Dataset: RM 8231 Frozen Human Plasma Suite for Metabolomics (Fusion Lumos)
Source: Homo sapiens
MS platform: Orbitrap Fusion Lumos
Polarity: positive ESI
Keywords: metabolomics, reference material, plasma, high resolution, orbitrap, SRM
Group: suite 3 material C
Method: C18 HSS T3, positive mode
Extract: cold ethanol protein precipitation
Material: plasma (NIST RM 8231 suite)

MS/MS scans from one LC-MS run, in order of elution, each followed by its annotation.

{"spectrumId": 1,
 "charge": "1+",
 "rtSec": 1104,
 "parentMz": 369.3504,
 "peaks": [[147.1162, 100, "C11H15+"], [95.0851, 97, "C7H11+"], [81.0695, 83, "C6H9+"], [109.1007, 83, "C8H13+"], [161.1318, 79, "C12H17+"], [135.1162, 67, "C10H15+"], [148.1197, 66], [162.1353, 58], [91.0568, 51], [285.0085, 51], [73.0465, 50], [83.0851, 49, "C6H11+"], [69.0696, 49, "C5H9+"], [107.0850, 39, "C8H11+"], [110.1040, 38], [57.0697, 37, "C4H9+"], [133.1006, 36, "C10H13+"], [105.0694, 36, "C8H9+"], [136.1197, 36], [93.0694, 34, "C7H9+"], [149.1318, 34, "C11H17+"], [96.0884, 33]]}
Call: Composition C27H45+; not identified further. Likely class: Steroids and steroid derivatives. Estimated probability 0.99.

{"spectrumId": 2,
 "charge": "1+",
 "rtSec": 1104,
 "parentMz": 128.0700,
 "peaks": [[70.0646, 100, "C4H8N+"], [100.0750, 71, "C5H10NO+"], [82.0645, 64, "C5H8N+"], [128.0701, 33, "precursor"], [55.0539, 18, "C4H7+"], [67.0412, 9], [110.0594, 8, "C6H8NO+"], [57.0443, 7], [80.0489, 7, "C5H6N+"], [53.0382, 6, "C4H5+"], [54.0335, 5, "C3H4N+"], [86.0594, 5, "C4H8NO+"], [83.0724, 5], [84.0802, 4, "C5H10N+"], [68.0490, 4, "C4H6N+"], [58.0647, 4], [55.0175, 4], [56.0491, 4], [65.0381, 4], [71.0486, 3], [102.0457, 3], [54.0415, 3]]}
Call: Composition C6H10NO2+; not identified further. Estimated probability 0.99.

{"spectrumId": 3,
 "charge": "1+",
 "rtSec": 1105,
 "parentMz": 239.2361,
 "peaks": [[57.0694, 100, "C4H9+"], [95.0847, 54, "C7H11+"], [81.0693, 43, "C6H9+"], [67.0537, 36, "C5H7+"], [71.0850, 35, "C5H11+"], [55.0539, 33, "C4H7+"], [225.0415, 22], [69.0693, 20, "C5H9+"], [83.0849, 18, "C6H11+"], [109.1003, 16, "C8H13+"], [84.9590, 12], [227.0215, 12], [85.1005, 11, "C6H13+"], [91.0564, 10], [89.0591, 9], [73.0463, 8], [97.1005, 8, "C7H13+"], [225.0612, 7], [130.9809, 7], [79.0537, 6, "C6H7+"], [144.9970, 6], [93.0695, 6, "C7H9+"]]}
Call: Composition C16H31O+; not identified further. Likely class: Fatty Acyls. Estimated probability 1.00.
